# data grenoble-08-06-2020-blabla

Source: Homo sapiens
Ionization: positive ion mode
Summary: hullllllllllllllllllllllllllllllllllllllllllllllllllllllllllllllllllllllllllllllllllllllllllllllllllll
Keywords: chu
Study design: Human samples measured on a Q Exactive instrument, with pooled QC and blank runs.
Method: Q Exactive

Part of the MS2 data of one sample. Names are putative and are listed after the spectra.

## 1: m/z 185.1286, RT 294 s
126.0914 100 C7H12NO+ (loss of C2H5NO)
185.1284 23 precursor
125.1075 22 C7H13N2+ (loss of C2H4O2)
98.0605 14 C5H8NO+ (loss of C4H9NO)
143.1178 14 C7H15N2O+ (loss of C2H2O)
100.0761 7 C5H10NO+ (loss of C4H7NO)
## 2: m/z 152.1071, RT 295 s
91.0548 100 C7H7+ (loss of C2H7NO)
152.1069 20 precursor
110.0604 9 C6H8NO+ (loss of C3H6)
## 3: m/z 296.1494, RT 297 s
85.0290 100 C4H5O2+
296.1487 65 precursor
101.0603 10 C5H9O2+
109.0525 9
107.0493 8 C7H7O+
237.0754 7
60.0814 6 C3H10N+
151.0629 4
144.1017 4
55.0550 3
273.1036 3
236.0220 2
## 4: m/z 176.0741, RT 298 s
72.0815 100 C4H10N+
159.0474 83 C7H11O2S+ (loss of NH3)
125.0026 65
176.0737 49 precursor
87.0268 39 C4H7S+ (loss of C3H7NO2)
130.0686 32 C6H12NS+ (loss of CH2O2)
58.9958 32 C2H3S+
86.9905 27 C3H3OS+ (loss of C4H11NO)
106.9923 20
97.0081 20
105.0008 16 C3H5O2S+ (loss of C4H9N)
113.0421 15 C6H9S+ (loss of CH5NO2)
158.0027 13
76.0223 13 C2H6NS+
85.0112 11 C4H5S+ (loss of C3H9NO2)
55.0186 7 C3H3O+
78.9976 5
148.0185 4
58.0659 3
166.0286 3
88.0398 3
146.9611 2
## 5: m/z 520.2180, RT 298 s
192.1018 100 C11H14NO2+
520.2173 85 precursor
151.0754 16 C9H11O2+
344.1853 14 C17H28O7+•
143.0492 12 C10H7O+
175.0754 11 C11H11O2+
368.1341 7 C17H22NO8+
177.0783 6
313.1432 4
206.1178 4
137.0595 3
165.0909 3
189.0907 2

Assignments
1 (185.1286): Composition C9H17N2O2+; not identified further. Class: Pyrrolidines.
2 (152.1071): Composition C9H14NO+; not identified further.
3 (296.1494): Composition C15H22NO5+; not identified further. Class: Fatty Acyls.
4 (176.0741): Likely formula C7H13NO2S ([M+H]+, ion C7H14NO2S+).
Chance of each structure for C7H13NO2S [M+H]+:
- 2-propyl-1,3-thiazolidine-4-carboxylic acid, CCCC1NC(C(=O)O)CS1, p=42%
- 2-propan-2-yl-1,3-thiazolidine-4-carboxylic acid, CC(C)C1NC(C(=O)O)CS1, p=15%
- other, p=43%
5 (520.2180): Likely formula C26H33NO10 ([M+H]+, ion C26H34NO10+). (p = 0.99)
